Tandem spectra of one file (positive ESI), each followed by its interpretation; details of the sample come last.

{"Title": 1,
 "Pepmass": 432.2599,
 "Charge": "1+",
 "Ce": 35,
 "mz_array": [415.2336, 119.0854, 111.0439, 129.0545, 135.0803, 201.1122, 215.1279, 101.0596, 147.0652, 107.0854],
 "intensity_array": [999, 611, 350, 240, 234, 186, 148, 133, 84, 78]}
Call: C21H38NO8+; most likely C21H34O8 as [M+NH4]+. No structure assigned. RT 0.9 min.
Assigned peaks: 101.0596 C5H9O2+; 107.0854 C8H11+; 111.0439 C6H7O2+; 119.0854 C9H11+; 129.0545 C6H9O3+; 135.0803 C9H11O+; 147.0652 C6H11O4+; 201.1122 C10H17O4+; 215.1279 C11H19O4+; 415.2336 C21H35O8+ (loss of NH3)

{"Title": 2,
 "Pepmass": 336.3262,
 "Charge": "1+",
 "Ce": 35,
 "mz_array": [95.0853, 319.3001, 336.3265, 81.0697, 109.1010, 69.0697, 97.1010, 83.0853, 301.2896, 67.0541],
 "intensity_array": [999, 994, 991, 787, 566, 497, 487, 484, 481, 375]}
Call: C22H42NO+; most likely C22H41NO as [M+H]+. No structure assigned. RT 0.9 min.
Assigned peaks: 67.0541 C5H7+; 69.0697 C5H9+; 81.0697 C6H9+; 83.0853 C6H11+; 95.0853 C7H11+; 97.1010 C7H13+; 109.1010 C8H13+; 301.2896 C22H37+ (loss of H2O + NH3); 319.3001 C22H39O+ (loss of NH3); 336.3265 precursor

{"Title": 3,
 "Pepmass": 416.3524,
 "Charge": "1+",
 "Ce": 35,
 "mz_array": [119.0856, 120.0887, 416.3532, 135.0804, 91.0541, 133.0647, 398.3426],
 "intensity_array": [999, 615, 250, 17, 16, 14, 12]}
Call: Ion formula C27H46NO2+; adduct and structure open. Class: Steroids and steroid derivatives. RT 0.9 min.
Assigned peaks: 119.0856 C9H11+; 416.3532 precursor

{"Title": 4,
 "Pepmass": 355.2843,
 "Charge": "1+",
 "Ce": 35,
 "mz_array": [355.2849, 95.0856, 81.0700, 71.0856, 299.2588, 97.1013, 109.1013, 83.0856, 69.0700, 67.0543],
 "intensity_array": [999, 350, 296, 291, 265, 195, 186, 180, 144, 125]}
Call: Ion formula C21H39O4+; adduct and structure open. RT 0.9 min.
Assigned peaks: 67.0543 C5H7+; 69.0700 C5H9+; 71.0856 C5H11+; 81.0700 C6H9+; 83.0856 C6H11+; 95.0856 C7H11+; 97.1013 C7H13+; 109.1013 C8H13+; 299.2588 C18H35O3+ (loss of C3H4O); 355.2849 precursor

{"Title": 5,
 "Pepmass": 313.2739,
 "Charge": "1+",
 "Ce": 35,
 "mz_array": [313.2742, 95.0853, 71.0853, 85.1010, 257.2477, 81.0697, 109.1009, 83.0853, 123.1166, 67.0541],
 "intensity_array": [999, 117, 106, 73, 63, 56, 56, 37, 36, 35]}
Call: Ion formula C19H37O3+; adduct and structure open. Class: Glycerolipids. RT 1.0 min.
Assigned peaks: 67.0541 C5H7+; 71.0853 C5H11+; 81.0697 C6H9+; 83.0853 C6H11+; 85.1010 C6H13+; 95.0853 C7H11+; 109.1009 C8H13+; 123.1166 C9H15+; 257.2477 C16H33O2+ (loss of C3H4O); 313.2742 precursor

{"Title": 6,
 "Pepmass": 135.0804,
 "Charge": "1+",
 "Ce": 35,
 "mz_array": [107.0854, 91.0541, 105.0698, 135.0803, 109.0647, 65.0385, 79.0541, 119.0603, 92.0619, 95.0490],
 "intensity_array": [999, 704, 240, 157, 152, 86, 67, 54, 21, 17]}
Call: Ion formula C9H11O+; adduct and structure open. Class: Benzene and substituted derivatives. RT 1.0 min.
Assigned peaks: 65.0385 C5H5+ (loss of C4H6O); 79.0541 C6H7+ (loss of C3H4O); 91.0541 C7H7+ (loss of C2H4O); 105.0698 C8H9+ (loss of CH2O); 107.0854 C8H11+ (loss of CO); 109.0647 C7H9O+ (loss of C2H2); 135.0803 precursor

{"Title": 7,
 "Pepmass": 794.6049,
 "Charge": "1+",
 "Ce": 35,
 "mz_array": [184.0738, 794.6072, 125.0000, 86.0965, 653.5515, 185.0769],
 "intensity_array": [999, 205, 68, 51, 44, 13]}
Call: Lipid: PC O-38:5 (C46H84NO7P, [M+H]+). RT 1.0 min.
Assigned peaks: 86.0965 C5H12N+; 125.0000 C2H6O4P+; 184.0738 C5H15NO4P+; 653.5515 C43H73O4+; 794.6072 precursor

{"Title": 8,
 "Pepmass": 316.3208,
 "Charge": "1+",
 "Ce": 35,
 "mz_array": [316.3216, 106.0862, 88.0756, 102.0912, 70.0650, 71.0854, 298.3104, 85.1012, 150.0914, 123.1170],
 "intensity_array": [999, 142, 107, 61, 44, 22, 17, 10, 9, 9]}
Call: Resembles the [M+H]+ spectrum of 2,2'-(Tetradecylimino)diethanol (CCCCCCCCCCCCCCN(CCO)CCO, m/z 302.3054); the precursor differs by +CH2. Formula C19H41NO2, [M+H]+. Treat the relationship as a lead only. RT 1.1 min.
Assigned peaks: 70.0650 C4H8N+; 71.0854 C5H11+; 85.1012 C6H13+; 88.0756 C4H10NO+; 102.0912 C5H12NO+; 106.0862 C4H12NO2+; 298.3104 C19H40NO+ (loss of H2O); 316.3216 precursor

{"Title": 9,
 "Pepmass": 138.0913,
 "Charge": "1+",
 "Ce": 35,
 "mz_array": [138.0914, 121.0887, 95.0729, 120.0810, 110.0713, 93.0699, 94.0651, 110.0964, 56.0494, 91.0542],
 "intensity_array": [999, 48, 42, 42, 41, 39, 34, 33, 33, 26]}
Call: C8H12NO+; most likely C8H11NO as [M+H]+. No structure assigned. RT 1.6 min.
Assigned peaks: 56.0494 C3H6N+ (loss of C5H6O); 91.0542 C7H7+ (loss of CH5NO); 93.0699 C7H9+ (loss of CH3NO); 94.0651 C6H8N+ (loss of C2H4O); 110.0964 C7H12N+ (loss of CO); 120.0810 C8H10N+ (loss of H2O); 121.0887 C8H11N+•; 138.0914 precursor

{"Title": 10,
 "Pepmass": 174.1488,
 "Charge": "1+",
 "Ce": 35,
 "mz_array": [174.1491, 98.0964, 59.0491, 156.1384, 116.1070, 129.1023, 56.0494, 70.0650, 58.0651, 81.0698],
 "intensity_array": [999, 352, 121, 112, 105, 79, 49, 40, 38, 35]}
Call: Ion formula C9H20NO2+; adduct and structure open. RT 2.0 min.
Assigned peaks: 56.0494 C3H6N+; 58.0651 C3H8N+; 59.0491 C3H7O+; 70.0650 C4H8N+; 81.0698 C6H9+ (loss of C3H11NO2); 98.0964 C6H12N+ (loss of C3H8O2); 116.1070 C6H14NO+ (loss of C3H6O); 156.1384 C9H18NO+ (loss of H2O); 174.1491 precursor

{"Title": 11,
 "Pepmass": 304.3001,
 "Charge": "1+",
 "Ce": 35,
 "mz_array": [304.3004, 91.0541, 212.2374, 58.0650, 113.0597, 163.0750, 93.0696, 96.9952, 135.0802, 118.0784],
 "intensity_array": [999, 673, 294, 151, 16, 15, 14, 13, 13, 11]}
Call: Ion formula C21H38N+; adduct and structure open. Class: Benzene and substituted derivatives. RT 2.3 min.
Assigned peaks: 58.0650 C3H8N+; 91.0541 C7H7+; 212.2374 C14H30N+ (loss of C7H8); 304.3004 precursor

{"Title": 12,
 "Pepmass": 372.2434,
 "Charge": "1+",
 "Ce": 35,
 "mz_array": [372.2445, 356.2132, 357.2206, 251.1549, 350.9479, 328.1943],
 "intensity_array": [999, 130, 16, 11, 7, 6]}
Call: Ion formula C25H30N3+; adduct and structure open. Class: Benzene and substituted derivatives. RT 2.5 min.
Assigned peaks: 251.1549 C17H19N2+; 356.2132 C24H26N3+ (loss of CH4); 357.2206 C24H27N3+•; 372.2445 precursor

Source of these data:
Species: Homo sapiens
Acquired on: Thermo Orbitrap Fusion Lumos Tribrid
Clinical group: leukemia
Material: pre-infusion CD19 CAR-T cells
Method: HILIC positive mode
Sample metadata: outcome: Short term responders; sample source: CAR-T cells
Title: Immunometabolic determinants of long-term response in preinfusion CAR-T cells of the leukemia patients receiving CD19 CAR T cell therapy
